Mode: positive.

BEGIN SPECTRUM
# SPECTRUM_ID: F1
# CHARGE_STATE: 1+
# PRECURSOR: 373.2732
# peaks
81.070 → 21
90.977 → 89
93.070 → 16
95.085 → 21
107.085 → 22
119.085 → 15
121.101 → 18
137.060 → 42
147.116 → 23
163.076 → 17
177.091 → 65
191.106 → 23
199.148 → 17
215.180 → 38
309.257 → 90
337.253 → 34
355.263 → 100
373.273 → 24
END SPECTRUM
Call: Ion formula C24H37O3+; adduct and structure open. Class: Steroids and steroid derivatives. Retention 7.0 min.
Peak formulas, by exact mass: m/z 81.070 C6H9+; m/z 93.070 C7H9+; m/z 95.085 C7H11+; m/z 107.085 C8H11+; m/z 119.085 C9H11+; m/z 121.101 C9H13+; m/z 137.060 C8H9O2+; m/z 147.116 C11H15+; m/z 163.076 C10H11O2+; m/z 177.091 C11H13O2+; m/z 191.106 C12H15O2+; m/z 199.148 C15H19+; m/z 215.180 C16H23+; m/z 309.257 C23H33+ (CH2O2 + H2O lost); m/z 337.253 C24H33O+ (2 H2O lost); m/z 355.263 C24H35O2+ (H2O lost); m/z 373.273 C24H37O3+ precursor

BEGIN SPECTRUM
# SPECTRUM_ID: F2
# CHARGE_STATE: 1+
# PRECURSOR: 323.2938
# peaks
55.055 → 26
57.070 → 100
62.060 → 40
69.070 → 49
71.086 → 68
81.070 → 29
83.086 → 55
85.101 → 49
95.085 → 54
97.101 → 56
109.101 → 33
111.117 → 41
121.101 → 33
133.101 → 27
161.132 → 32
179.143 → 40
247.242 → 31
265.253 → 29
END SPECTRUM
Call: Ion formula C21H39O2+; adduct and structure open. Class: Fatty Acyls. Retention 7.0 min.
Peak formulas, by exact mass: m/z 55.055 C4H7+; m/z 57.070 C4H9+; m/z 69.070 C5H9+; m/z 71.086 C5H11+; m/z 81.070 C6H9+; m/z 83.086 C6H11+; m/z 85.101 C6H13+; m/z 95.085 C7H11+; m/z 97.101 C7H13+; m/z 109.101 C8H13+; m/z 111.117 C8H15+; m/z 121.101 C9H13+; m/z 133.101 C10H13+; m/z 161.132 C12H17+; m/z 179.143 C12H19O+; m/z 247.242 C18H31+ (C3H8O2 lost); m/z 265.253 C18H33O+ (C3H6O lost)

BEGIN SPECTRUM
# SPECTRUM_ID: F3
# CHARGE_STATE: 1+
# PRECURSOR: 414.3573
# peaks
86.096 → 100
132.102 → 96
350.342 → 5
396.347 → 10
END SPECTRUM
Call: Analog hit: 3-hydroxyhexadecanoyl leucine | CCCCCCCCCCCCCC(O)CC(=O)NC(CC(C)C)C(=O)O | [M+H]+ | delta +28.0313 | +C2H4. Ion C24H48NO4+, neutral C24H47NO4. Most simply C2H4 more (chain two carbons longer, or two methyls), position undetermined. Retention 7.0 min.
Peak formulas, by exact mass: m/z 86.096 C5H12N+; m/z 132.102 C6H14NO2+; m/z 350.342 C23H44NO+ (CH2O2 + H2O lost); m/z 396.347 C24H46NO3+ (H2O lost)

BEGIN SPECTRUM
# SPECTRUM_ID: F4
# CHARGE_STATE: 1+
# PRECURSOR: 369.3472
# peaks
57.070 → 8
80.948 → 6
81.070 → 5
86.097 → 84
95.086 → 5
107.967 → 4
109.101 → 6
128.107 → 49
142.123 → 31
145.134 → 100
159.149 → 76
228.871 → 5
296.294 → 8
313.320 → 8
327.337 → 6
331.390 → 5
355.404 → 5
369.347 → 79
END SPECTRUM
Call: C22H45N2O2+; most likely C22H44N2O2 as [M+H]+. No structure assigned. Class: Carboximidic acids and derivatives. Retention 7.0 min.
Chance of each structure for C22H44N2O2 [M+H]+: CCCCCCCCCCCCCCC(=O)NCCCCCNC(C)=O (in silico) 0.13; other 0.87
Peak formulas, by exact mass: m/z 57.070 C4H9+; m/z 81.070 C6H9+; m/z 86.097 C5H12N+; m/z 95.086 C7H11+; m/z 109.101 C8H13+; m/z 128.107 C7H14NO+; m/z 142.123 C8H16NO+; m/z 145.134 C7H17N2O+; m/z 159.149 C8H19N2O+; m/z 296.294 C19H38NO+ (C3H7NO lost); m/z 313.320 C19H41N2O+ (C3H4O lost); m/z 327.337 C20H43N2O+ (C2H2O lost); m/z 369.347 C22H45N2O2+ precursor

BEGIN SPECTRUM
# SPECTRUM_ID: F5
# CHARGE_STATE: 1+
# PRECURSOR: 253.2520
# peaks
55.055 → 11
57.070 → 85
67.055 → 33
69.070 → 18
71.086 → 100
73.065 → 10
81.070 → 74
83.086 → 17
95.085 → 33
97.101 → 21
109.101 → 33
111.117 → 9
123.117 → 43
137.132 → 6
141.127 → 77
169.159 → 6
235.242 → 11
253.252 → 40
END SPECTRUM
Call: Ion formula C17H33O+; adduct and structure open. Retention 7.1 min.
Peak formulas, by exact mass: m/z 55.055 C4H7+; m/z 57.070 C4H9+; m/z 67.055 C5H7+; m/z 69.070 C5H9+; m/z 71.086 C5H11+; m/z 73.065 C4H9O+; m/z 81.070 C6H9+; m/z 83.086 C6H11+; m/z 95.085 C7H11+; m/z 97.101 C7H13+; m/z 109.101 C8H13+; m/z 111.117 C8H15+; m/z 123.117 C9H15+; m/z 137.132 C10H17+; m/z 141.127 C9H17O+; m/z 169.159 C11H21O+ (C6H12 lost); m/z 235.242 C17H31+ (H2O lost); m/z 253.252 C17H33O+ precursor

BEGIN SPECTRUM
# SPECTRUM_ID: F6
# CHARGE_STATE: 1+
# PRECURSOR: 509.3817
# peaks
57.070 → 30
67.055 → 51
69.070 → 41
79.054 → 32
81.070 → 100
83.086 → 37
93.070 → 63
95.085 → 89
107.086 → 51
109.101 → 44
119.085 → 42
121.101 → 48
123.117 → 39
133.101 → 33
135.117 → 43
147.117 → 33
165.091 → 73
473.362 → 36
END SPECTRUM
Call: Ion formula C30H53O6+; adduct and structure open. Retention 7.0 min.
Peak formulas, by exact mass: m/z 57.070 C4H9+; m/z 67.055 C5H7+; m/z 69.070 C5H9+; m/z 79.054 C6H7+; m/z 81.070 C6H9+; m/z 83.086 C6H11+; m/z 93.070 C7H9+; m/z 95.085 C7H11+; m/z 107.086 C8H11+; m/z 109.101 C8H13+; m/z 119.085 C9H11+; m/z 121.101 C9H13+; m/z 123.117 C9H15+; m/z 133.101 C10H13+; m/z 135.117 C10H15+; m/z 147.117 C11H15+; m/z 165.091 C10H13O2+; m/z 473.362 C30H49O4+ (2 H2O lost)

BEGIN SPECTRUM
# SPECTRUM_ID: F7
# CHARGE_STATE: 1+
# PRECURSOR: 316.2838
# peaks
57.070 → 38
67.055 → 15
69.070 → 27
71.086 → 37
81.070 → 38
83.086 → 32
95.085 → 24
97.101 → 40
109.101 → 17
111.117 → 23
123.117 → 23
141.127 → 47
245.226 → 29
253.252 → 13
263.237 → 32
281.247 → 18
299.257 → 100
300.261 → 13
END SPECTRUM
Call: Level 3: related to the [M+NH4]+ ion of Neodihydroprotolichesterinic acid, CC1C(=O)OC(CCCCCCCCCC(C)(C)C)C1C(=O)O, with -CO (-27.9949 Da). So [M+NH4]+ of C18H34O3. The formula is firmer than the structure. Retention 7.1 min.
Peak formulas, by exact mass: m/z 57.070 C4H9+; m/z 67.055 C5H7+; m/z 69.070 C5H9+; m/z 71.086 C5H11+; m/z 81.070 C6H9+; m/z 83.086 C6H11+; m/z 95.085 C7H11+; m/z 97.101 C7H13+; m/z 109.101 C8H13+; m/z 111.117 C8H15+; m/z 123.117 C9H15+; m/z 245.226 C18H29+ (H9NO3 lost); m/z 253.252 C17H33O+ (CH5NO2 lost); m/z 263.237 C18H31O+ (2 H2O + NH3 lost); m/z 281.247 C18H33O2+ (H2O + NH3 lost); m/z 299.257 C18H35O3+ (NH3 lost)

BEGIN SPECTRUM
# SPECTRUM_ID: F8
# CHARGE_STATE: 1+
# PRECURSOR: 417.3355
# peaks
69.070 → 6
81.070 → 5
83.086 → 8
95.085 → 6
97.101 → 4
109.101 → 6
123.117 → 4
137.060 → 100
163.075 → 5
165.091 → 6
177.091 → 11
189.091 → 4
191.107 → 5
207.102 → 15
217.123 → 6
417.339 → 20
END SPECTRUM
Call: Ion formula C27H45O3+; adduct and structure open. Retention 7.0 min.
Peak formulas, by exact mass: m/z 69.070 C5H9+; m/z 81.070 C6H9+; m/z 83.086 C6H11+; m/z 95.085 C7H11+; m/z 97.101 C7H13+; m/z 109.101 C8H13+; m/z 123.117 C9H15+; m/z 137.060 C8H9O2+; m/z 163.075 C10H11O2+; m/z 165.091 C10H13O2+; m/z 177.091 C11H13O2+; m/z 189.091 C12H13O2+; m/z 191.107 C12H15O2+; m/z 207.102 C12H15O3+; m/z 217.123 C14H17O2+; m/z 417.339 C27H45O3+ precursor

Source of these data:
Organism or sample type: Homo sapiens
Mass spectrometer: Q Exactive
Run details: treatment: stored dry (no buffer); material: stool; method: C18 RP UHPLC positive, Q Exactive
Project: Neurogerm Core buffer-stored samples.
Accession: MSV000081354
